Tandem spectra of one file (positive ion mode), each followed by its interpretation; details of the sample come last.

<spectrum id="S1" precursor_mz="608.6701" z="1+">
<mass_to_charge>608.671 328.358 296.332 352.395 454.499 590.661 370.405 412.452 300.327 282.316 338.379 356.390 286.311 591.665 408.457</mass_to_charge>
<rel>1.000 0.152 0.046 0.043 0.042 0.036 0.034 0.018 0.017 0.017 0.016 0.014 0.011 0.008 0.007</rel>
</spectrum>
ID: Likely formula C41H85NO ([M+H]+, ion C41H86NO+). RT = 74.7 min.
Peak assignments: m/z 608.671 precursor; m/z 590.661 C41H84N+ (H2O lost); m/z 454.499 C30H64NO+; m/z 412.452 C27H58NO+; m/z 408.457 C28H58N+; m/z 370.405 C24H52NO+; m/z 356.390 C23H50NO+; m/z 352.395 C24H50N+; m/z 338.379 C23H48N+; m/z 328.358 C21H46NO+; m/z 300.327 C19H42NO+; m/z 296.332 C20H42N+; m/z 286.311 C18H40NO+; m/z 282.316 C19H40N+

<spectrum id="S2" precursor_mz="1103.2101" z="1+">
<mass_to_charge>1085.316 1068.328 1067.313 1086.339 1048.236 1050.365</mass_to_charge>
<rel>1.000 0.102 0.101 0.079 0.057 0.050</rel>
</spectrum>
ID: No confident match or formula. RT = 76.8 min

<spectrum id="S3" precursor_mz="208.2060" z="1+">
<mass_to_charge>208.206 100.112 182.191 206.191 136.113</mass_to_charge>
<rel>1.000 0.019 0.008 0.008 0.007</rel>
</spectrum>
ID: Composition C14H26N+; not identified further. RT = 76.6 min.
Peak assignments: m/z 208.206 precursor; m/z 182.191 C12H24N+ (C2H2 lost); m/z 136.113 C9H14N+ (C5H12 lost); m/z 100.112 C6H14N+

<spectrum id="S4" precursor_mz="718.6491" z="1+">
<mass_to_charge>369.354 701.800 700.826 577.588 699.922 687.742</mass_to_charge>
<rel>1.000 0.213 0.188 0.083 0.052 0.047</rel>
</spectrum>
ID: cholesteryl ester; CE 22:4; C49H80O2; [M+NH4]+. RT = 73.6 min

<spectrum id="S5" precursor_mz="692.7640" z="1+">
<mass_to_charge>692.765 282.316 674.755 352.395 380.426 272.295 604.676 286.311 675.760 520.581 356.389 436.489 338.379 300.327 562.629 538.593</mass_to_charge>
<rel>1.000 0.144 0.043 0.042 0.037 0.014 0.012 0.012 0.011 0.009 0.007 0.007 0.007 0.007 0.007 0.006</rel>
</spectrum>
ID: Best formula C47H97NO as [M+H]+; not identified further. RT = 75.7 min.
Peak assignments: m/z 692.765 precursor; m/z 674.755 C47H96N+ (H2O lost); m/z 604.676 C42H86N+ (C5H12O lost); m/z 562.629 C39H80N+; m/z 538.593 C36H76NO+; m/z 520.581 C36H74N+; m/z 436.489 C30H62N+; m/z 380.426 C26H54N+; m/z 356.389 C23H50NO+; m/z 352.395 C24H50N+; m/z 338.379 C23H48N+; m/z 300.327 C19H42NO+; m/z 286.311 C18H40NO+; m/z 282.316 C19H40N+; m/z 272.295 C17H38NO+

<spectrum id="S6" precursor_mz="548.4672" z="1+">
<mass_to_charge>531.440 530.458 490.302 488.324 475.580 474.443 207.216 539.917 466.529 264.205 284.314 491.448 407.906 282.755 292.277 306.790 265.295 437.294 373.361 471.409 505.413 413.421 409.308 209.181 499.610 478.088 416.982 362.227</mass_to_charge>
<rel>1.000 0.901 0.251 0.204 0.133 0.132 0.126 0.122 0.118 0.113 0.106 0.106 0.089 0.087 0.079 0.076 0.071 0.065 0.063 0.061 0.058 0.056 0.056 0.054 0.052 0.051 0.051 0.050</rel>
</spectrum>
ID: Composition C34H62NO4+; not identified further. RT = 84.4 min.
Peak assignments: m/z 531.440 C34H59O4+ (NH3 lost); m/z 530.458 C34H60NO3+ (H2O lost); m/z 491.448 C32H59O3+ (C2H3NO lost); m/z 474.443 C32H58O2+•

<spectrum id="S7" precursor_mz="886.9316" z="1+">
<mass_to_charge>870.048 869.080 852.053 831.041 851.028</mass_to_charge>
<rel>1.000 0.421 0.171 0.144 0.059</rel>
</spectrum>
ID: No confident match or formula. RT = 73.6 min

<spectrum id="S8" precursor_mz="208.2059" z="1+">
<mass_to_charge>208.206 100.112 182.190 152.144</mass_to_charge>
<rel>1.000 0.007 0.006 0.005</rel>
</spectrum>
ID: Composition C14H26N+; not identified further. RT = 77.7 min.
Peak assignments: m/z 208.206 precursor; m/z 182.190 C12H24N+ (C2H2 lost); m/z 152.144 C10H18N+ (C4H8 lost); m/z 100.112 C6H14N+

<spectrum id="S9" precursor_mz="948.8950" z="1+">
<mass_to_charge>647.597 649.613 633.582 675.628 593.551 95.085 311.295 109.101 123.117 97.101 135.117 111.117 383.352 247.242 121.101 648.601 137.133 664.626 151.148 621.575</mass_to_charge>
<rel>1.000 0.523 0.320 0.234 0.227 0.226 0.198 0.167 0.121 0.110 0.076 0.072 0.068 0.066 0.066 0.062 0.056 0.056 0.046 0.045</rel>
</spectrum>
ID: [M+NH4]+ of TG 57:1, C60H114O6 (rule-based lipid annotation). RT = 73.8 min.
Peak assignments: m/z 675.628 C44H83O4+; m/z 664.626 C42H82NO4+; m/z 649.613 C42H81O4+; m/z 647.597 C42H79O4+; m/z 633.582 C41H77O4+; m/z 593.551 C38H73O4+; m/z 383.352 C24H47O3+; m/z 311.295 C20H39O2+; m/z 247.242 C18H31+; m/z 151.148 C11H19+; m/z 137.133 C10H17+; m/z 135.117 C10H15+; m/z 123.117 C9H15+; m/z 121.101 C9H13+; m/z 111.117 C8H15+; m/z 109.101 C8H13+; m/z 97.101 C7H13+; m/z 95.085 C7H11+

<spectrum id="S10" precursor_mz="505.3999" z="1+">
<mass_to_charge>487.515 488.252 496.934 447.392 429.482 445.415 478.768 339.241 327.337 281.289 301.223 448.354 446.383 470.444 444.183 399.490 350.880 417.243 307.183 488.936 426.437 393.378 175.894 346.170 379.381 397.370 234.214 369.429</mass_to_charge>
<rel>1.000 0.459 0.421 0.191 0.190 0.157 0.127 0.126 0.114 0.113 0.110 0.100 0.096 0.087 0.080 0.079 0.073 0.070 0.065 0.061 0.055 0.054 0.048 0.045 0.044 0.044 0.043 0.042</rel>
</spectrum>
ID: No confident match or formula. RT = 80.5 min

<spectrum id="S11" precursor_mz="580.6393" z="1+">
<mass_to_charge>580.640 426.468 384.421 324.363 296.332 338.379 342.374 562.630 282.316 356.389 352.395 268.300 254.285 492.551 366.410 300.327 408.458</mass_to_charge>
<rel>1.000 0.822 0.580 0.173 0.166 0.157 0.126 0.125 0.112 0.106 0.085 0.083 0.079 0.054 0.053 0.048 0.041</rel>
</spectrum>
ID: Composition C39H82NO+; not identified further. Class: Organonitrogen compounds. RT = 74.7 min.
Peak assignments: m/z 580.640 precursor; m/z 562.630 C39H80N+ (H2O lost); m/z 492.551 C34H70N+ (C5H12O lost); m/z 426.468 C28H60NO+; m/z 408.458 C28H58N+; m/z 384.421 C25H54NO+; m/z 366.410 C25H52N+; m/z 356.389 C23H50NO+; m/z 352.395 C24H50N+; m/z 342.374 C22H48NO+; m/z 338.379 C23H48N+; m/z 324.363 C22H46N+; m/z 300.327 C19H42NO+; m/z 296.332 C20H42N+; m/z 282.316 C19H40N+; m/z 268.300 C18H38N+; m/z 254.285 C17H36N+

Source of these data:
Species: Homo sapiens
MS platform: LTQ Orbitrap Velos
Preparation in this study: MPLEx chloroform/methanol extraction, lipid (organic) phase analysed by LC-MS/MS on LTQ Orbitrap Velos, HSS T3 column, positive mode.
Sample metadata: method: lipidomics, positive mode, HSS T3 column, LTQ Orbitrap Velos; extract: MPLEx chloroform phase (lipids); material: primary human microvascular endothelial cells; time: 0 h; treatment: mock infection
Dataset: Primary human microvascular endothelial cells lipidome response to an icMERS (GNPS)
Keywords: omics, lipidomics, MERS-CoV
